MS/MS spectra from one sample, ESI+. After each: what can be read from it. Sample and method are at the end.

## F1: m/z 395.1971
70.066,68
72.081,30
131.049,102 "C9H7O+"
145.029,210 "C9H5O2+"
177.055,999 "C10H9O3+"
178.058,102
202.123,97 "C13H16NO+"
219.150,272 "C13H19N2O+"
220.153,41
245.129,22 "C14H17N2O2+"
377.281,28
378.265,28
395.199,38 "C23H27N2O4+ precursor"
Interpretation: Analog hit: Diferuloyl putrescine | COc1cc(C=CC(=O)NCCCCNC(=O)C=Cc2ccc(O)c(OC)c2)ccc1O | [M+H]+ | delta -46.0055 | -CH2O2. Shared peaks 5, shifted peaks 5. Likely C23H26N2O4, observed as [M+H]+. Treat the relationship as a lead only. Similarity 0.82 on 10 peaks. tR 3.7 min.

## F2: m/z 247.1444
60.045,38
124.087,144
129.070,52 "C10H9+"
130.065,886 "C9H8N+"
131.069,94
132.081,43 "C9H10N+"
156.081,999 "C11H10N+ (C3H9NO2 lost)"
157.085,138
174.092,425 "C11H12NO+ (C3H7NO lost)"
175.095,53
191.118,88 "C11H15N2O+ (C3H4O lost)"
198.132,55
229.134,144 "C14H17N2O+ (H2O lost)"
247.145,125 "C14H19N2O2+ precursor"
Interpretation: The ion is C14H19N2O2+. Class: Indoles and derivatives. tR 2.7 min.

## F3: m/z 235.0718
93.070,48 "C7H9+"
95.086,43
107.086,87 "C8H11+"
119.086,65 "C9H11+"
121.101,53
133.101,47
135.117,50
172.063,42
173.071,90 "C10H9N2O+ (CH2O3 lost)"
175.148,70
191.082,100 "C10H11N2O2+ (CO2 lost)"
217.061,999 "C11H9N2O3+ (H2O lost)"
218.065,137
235.072,319 "C11H11N2O4+ precursor"
Interpretation: Likely formula C11H10N2O4 ([M+H]+, ion C11H11N2O4+). tR 2.2 min.

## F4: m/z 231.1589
67.055,138 "C5H7+"
69.070,284 "C5H9+"
81.070,260 "C6H9+"
83.086,379 "C6H11+"
93.070,247 "C7H9+"
95.086,149 "C7H11+"
97.065,183 "C6H9O+"
107.086,199 "C8H11+"
111.081,173 "C7H11O+"
121.101,146 "C9H13+"
149.133,999 "C11H17+ (CH6O4 lost)"
159.117,172 "C12H15+ (H8O4 lost)"
167.143,489 "C11H19O+ (CH2O2 + H2O lost)"
231.160,698 "C12H23O4+ precursor"
Interpretation: Likely formula C12H22O4 ([M+H]+, ion C12H23O4+). Class: Fatty Acyls. tR 3.9 min.
Ranked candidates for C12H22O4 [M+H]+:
- 40% Dodecanedioic acid, O=C(O)CCCCCCCCCCC(=O)O
- 60% not listed

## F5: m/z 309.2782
69.070,507 "C5H9+"
71.049,289 "C4H7O+"
81.070,795 "C6H9+"
83.086,530 "C6H11+"
93.070,326 "C7H9+"
95.086,999 "C7H11+"
107.086,349 "C8H11+"
109.102,537 "C8H13+"
111.081,878 "C7H11O+"
121.102,281 "C9H13+"
123.117,375 "C9H15+"
135.117,288 "C10H15+"
147.117,267 "C11H15+"
149.133,303 "C11H17+"
Interpretation: The ion is C20H37O2+. Class: Fatty Acyls. tR 4.1 min.

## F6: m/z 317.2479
85.065,235 "C5H9O+"
95.086,198 "C7H11+"
107.086,234 "C8H11+"
121.101,197 "C9H13+"
133.102,268 "C10H13+"
147.117,272 "C11H15+"
151.112,304 "C10H15O+"
159.117,271 "C12H15+"
161.133,195 "C12H17+"
173.133,257 "C13H17+"
281.226,523 "C21H29+ (2 H2O lost)"
299.237,999 "C21H31O+ (H2O lost)"
300.240,255
317.248,330 "C21H33O2+ precursor"
Interpretation: Formula C21H32O2, ion [M+H]+. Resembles pregnenolone (CC(=O)C1CCC2C3CC=C4CC(O)CCC4(C)C3CCC12C) but not peak for peak; possibly an isomer. (Steroids and steroid derivatives). tR 4.2 min.

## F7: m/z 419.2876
71.086,55 "C5H11+"
81.070,36 "C6H9+"
85.101,17 "C6H13+"
93.070,31 "C7H9+"
95.086,29 "C7H11+"
107.086,34 "C8H11+"
109.101,48 "C8H13+"
121.101,17 "C9H13+"
133.101,76 "C10H13+"
151.112,75 "C10H15O+"
159.117,17 "C12H15+"
169.122,33 "C10H17O2+"
215.128,106 "C11H19O4+"
419.289,999 "C22H40N2NaO4+ precursor"
Interpretation: The ion is C22H40N2NaO4+. Another ion of the same compound would help confirm this. tR 4.1 min.

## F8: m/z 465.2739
70.066,280 "C4H8N+"
72.081,999 "C4H10N+"
84.081,239 "C5H10N+"
86.097,897 "C5H12N+"
110.072,134 "C5H8N3+"
116.071,182 "C5H10NO2+"
120.081,320 "C8H10N+"
129.102,174 "C6H13N2O+"
132.102,197 "C6H14NO2+"
136.076,548 "C8H10NO+"
207.113,560 "C11H15N2O2+"
231.170,289 "C11H23N2O3+"
235.108,508 "C12H15N2O3+"
465.276,130 "C23H37N4O6+ precursor"
Interpretation: Likely formula C23H36N4O6 ([M+H]+, ion C23H37N4O6+). tR 2.4 min.

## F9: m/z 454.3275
81.070,61 "C6H9+"
95.061,75 "C5H7N2+"
95.086,77 "C7H11+"
97.065,79 "C6H9O+"
107.086,73 "C8H11+"
109.101,71 "C8H13+"
110.071,591 "C5H8N3+"
119.086,64 "C9H11+"
145.101,66 "C11H13+"
156.077,303 "C6H10N3O2+"
159.117,68 "C12H15+"
173.132,65 "C13H17+"
408.324,125 "C23H42N3O3+ (CH2O2 lost)"
454.328,999 "C24H44N3O5+ precursor"
Interpretation: Tentative composition C24H44N3O5+. Another ion of the same compound would help confirm this. tR 3.7 min.

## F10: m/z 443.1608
57.070,192 "C4H9+"
70.066,148 "C4H8N+"
72.081,254 "C4H10N+"
84.081,94 "C5H10N+"
86.097,413 "C5H12N+"
103.039,210 "C4H7O3+"
120.081,96 "C8H10N+"
159.059,199 "C6H11N2OS+"
184.097,101 "C9H14NO3+"
243.116,109
261.127,411
345.185,999 "C16H29N2O4S+ (H3PO4 lost)"
346.188,211
359.105,100 "C11H24N2O7PS+ (C5H8O lost)"
Interpretation: Likely formula C16H31N2O8PS ([M+H]+, ion C16H32N2O8PS+). Class: Carboxylic acids and derivatives. tR 2.8 min.

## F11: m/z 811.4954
70.066,452 "C4H8N+"
72.081,414 "C4H10N+"
84.081,140 "C5H10N+"
86.097,999 "C5H12N+"
120.081,162 "C8H10N+"
129.102,168 "C6H13N2O+"
157.134,206 "C8H17N2O+"
171.113,154 "C8H15N2O2+"
185.129,189 "C9H17N2O2+"
242.151,383 "C11H20N3O3+"
245.114,380
270.182,205 "C13H24N3O3+"
341.220,155
454.305,265
Interpretation: Likely formula C38H66N8O11 ([M+H]+, ion C38H67N8O11+). tR 3.0 min.

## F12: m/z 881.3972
72.081,31
86.097,20
145.029,111 "C9H5O2+"
177.055,999 "C10H9O3+"
178.058,79
248.128,36
265.155,417 "C14H21N2O3+"
266.158,55
291.133,39
441.202,192 "C24H29N2O6+"
442.205,47
Interpretation: The ion is C48H57N4O12+. Class: Cinnamic acids and derivatives. tR 3.2 min.
Ranked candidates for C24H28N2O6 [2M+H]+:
- 30% Diferuloyl putrescine, COc1cc(C=CC(=O)NCCCCNC(=O)C=Cc2ccc(O)c(OC)c2)ccc1O
- 70% not listed

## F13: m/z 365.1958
81.070,256 "C6H9+"
95.086,226 "C7H11+"
143.086,262 "C11H11+"
237.165,239 "C18H21+"
243.174,457 "C17H23O+"
255.174,429 "C18H23O+"
257.190,250 "C18H25O+"
271.169,615 "C18H23O2+ (C2H6O4 lost)"
275.200,276 "C18H27O2+ (C2H2O4 lost)"
283.169,522 "C19H23O2+ (CH6O4 lost)"
293.211,316 "C18H29O3+ (C2O3 lost)"
301.179,999 "C19H25O3+ (CH2O2 + H2O lost)"
302.184,218
365.195,515 "C20H29O6+ precursor"
Interpretation: Level 4: C20H28O6 | [M+H]+. tR 2.7 min.

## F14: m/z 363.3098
69.070,364 "C5H9+"
81.070,999 "C6H9+"
85.065,751 "C5H9O+"
93.070,342 "C7H9+"
95.086,793 "C7H11+"
99.081,606 "C6H11O+"
107.086,350 "C8H11+"
109.101,496 "C8H13+"
111.081,411 "C7H11O+"
123.117,443 "C9H15+"
135.117,344 "C10H15+"
149.133,360 "C11H17+"
291.195,506
309.278,675 "C20H37O2+ (3 H2O lost)"
Interpretation: Likely formula C20H42O5 ([M+H]+, ion C20H43O5+). tR 3.3 min.

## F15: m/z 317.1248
84.081,104 "C5H10N+"
86.097,69 "C5H12N+"
158.118,51
159.092,107 "C10H11N2+"
198.102,72 "C12H12N3+"
214.098,112 "C12H12N3O+"
228.113,184 "C13H14N3O+ (C2H3NO3 lost)"
268.095,55
271.108,59
274.119,103 "C14H16N3O3+ (HNCO lost)"
285.098,129 "C14H13N4O3+ (CH4O lost)"
299.113,999 "C15H15N4O3+ (H2O lost)"
300.116,194
317.122,70 "C15H17N4O4+ precursor"
Interpretation: Likely formula C15H16N4O4 ([M+H]+, ion C15H17N4O4+). Class: Pteridines and derivatives. tR 2.5 min.

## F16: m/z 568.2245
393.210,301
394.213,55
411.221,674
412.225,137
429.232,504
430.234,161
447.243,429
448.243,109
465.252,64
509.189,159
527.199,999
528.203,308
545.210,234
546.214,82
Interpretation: No annotation. tR 3.7 min.

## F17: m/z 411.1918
72.081,50 "C4H10N+"
89.108,55 "C4H13N2+"
145.029,206 "C9H5O2+"
147.044,418 "C9H7O2+"
148.048,37
177.055,999 "C10H9O3+"
178.058,103
218.118,57 "C13H16NO2+"
235.144,296 "C13H19N2O2+"
236.148,42
248.128,37
265.155,246 "C14H21N2O3+"
266.158,40
411.191,22 "C23H27N2O5+ precursor"
Interpretation: The ion is C23H27N2O5+. Class: Cinnamic acids and derivatives. tR 3.1 min.

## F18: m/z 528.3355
81.070,370 "C6H9+"
119.086,481 "C9H11+"
145.102,455 "C11H13+"
147.117,460 "C11H15+"
159.117,609 "C12H15+"
161.133,999 "C12H17+"
173.133,681 "C13H17+"
187.148,779 "C14H19+"
199.148,873 "C15H19+"
245.153,580 "C16H21O2+"
405.282,423 "C28H37O2+"
423.290,503 "C28H39O3+"
425.304,597 "C28H41O3+"
469.294,810 "C29H41O5+ (C2H5NO lost)"
Interpretation: The ion is C31H46NO6+. tR 4.1 min.

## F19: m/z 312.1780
84.081,37 "C5H10N+"
107.049,67 "C7H7O+"
120.081,235 "C8H10N+"
136.076,257 "C8H10NO+"
137.080,30
149.060,163 "C9H9O2+"
165.054,24 "C9H9O3+"
168.102,35 "C9H14NO2+"
205.097,26
238.123,31
283.144,31
293.172,83
294.168,45 "C14H25NNaO4+ (H2O lost)"
312.178,999 "C14H27NNaO5+ precursor"
Interpretation: Likely formula C14H27NO5 ([M+Na]+, ion C14H27NNaO5+). Another ion of the same compound would help confirm this. tR 2.5 min.

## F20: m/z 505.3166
95.086,780 "C7H11+"
107.086,694 "C8H11+"
109.102,702 "C8H13+"
119.086,787 "C9H11+"
121.102,649 "C9H13+"
133.102,667 "C10H13+"
145.101,671 "C11H13+"
147.117,741 "C11H15+"
159.117,765 "C12H15+"
161.133,762 "C12H17+"
173.133,999 "C13H17+"
175.148,756 "C13H19+"
185.133,608 "C14H17+"
187.148,860 "C14H19+"
Interpretation: Level 3: related to the [M+H]+ ion of ilexgeninA, CC1CCC2(C(=O)O)CCC3(C)C(=CCC4C5(C)CCC(O)C(C)(C(=O)O)C5CCC43C)C2C1(C)O, with +O -CH2 (+1.9793 Da). (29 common, 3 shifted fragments) Likely C29H44O7, observed as [M+H]+. The scaffold is a hypothesis. tR 4.0 min.

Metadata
Organism: Mus musculus
Acquired on: Q Exactive
Strain: C57BL/6N
Method: C18 UHPLC, Q Exactive, positive mode
Material: feces
Title: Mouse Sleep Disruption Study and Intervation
